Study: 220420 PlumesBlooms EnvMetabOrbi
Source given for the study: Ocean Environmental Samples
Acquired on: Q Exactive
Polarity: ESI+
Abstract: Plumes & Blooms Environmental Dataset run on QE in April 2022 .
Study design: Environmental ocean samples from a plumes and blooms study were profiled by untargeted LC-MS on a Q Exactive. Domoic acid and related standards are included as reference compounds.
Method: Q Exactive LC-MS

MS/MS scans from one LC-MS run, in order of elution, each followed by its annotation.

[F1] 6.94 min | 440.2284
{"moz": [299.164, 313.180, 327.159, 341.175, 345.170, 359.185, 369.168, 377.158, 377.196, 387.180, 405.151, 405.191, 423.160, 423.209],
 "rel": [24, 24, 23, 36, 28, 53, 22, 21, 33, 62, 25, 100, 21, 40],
 "label": ["C19H23O3+", "C20H25O3+", "C20H23O4+", "C21H25O4+", "C20H25O5+", "C21H27O5+", "", "", "C21H29O6+", "C22H27O6+", "", "C22H29O7+", "", ""]}
Which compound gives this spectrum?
C22H34NO8+; most likely C22H30O8 as [M+NH4]+. No structure assigned.

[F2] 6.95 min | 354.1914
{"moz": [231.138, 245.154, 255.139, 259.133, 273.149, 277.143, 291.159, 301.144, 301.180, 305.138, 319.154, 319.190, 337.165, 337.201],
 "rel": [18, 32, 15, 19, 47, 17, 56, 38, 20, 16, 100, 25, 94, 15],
 "label": ["C15H19O2+", "C16H21O2+", "C17H19O2+", "C16H19O3+", "C17H21O3+", "C16H21O4+", "C17H23O4+", "C18H21O4+", "", "C17H21O5+", "C18H23O5+", "", "C18H25O6+", ""]}
What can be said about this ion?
C18H28NO6+; most likely C18H24O6 as [M+NH4]+. No structure assigned.

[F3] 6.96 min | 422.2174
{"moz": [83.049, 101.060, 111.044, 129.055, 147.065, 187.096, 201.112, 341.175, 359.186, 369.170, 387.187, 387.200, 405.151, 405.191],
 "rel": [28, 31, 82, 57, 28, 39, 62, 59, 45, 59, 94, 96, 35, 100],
 "label": ["C5H7O+", "C5H9O2+", "C6H7O2+", "C6H9O3+", "C6H11O4+", "C9H15O4+", "C10H17O4+", "C21H25O4+", "C21H27O5+", "C22H25O5+", "", "", "", "C22H29O7+"]}
Identity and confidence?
C22H32NO7+; most likely C22H28O7 as [M+NH4]+. No structure assigned.
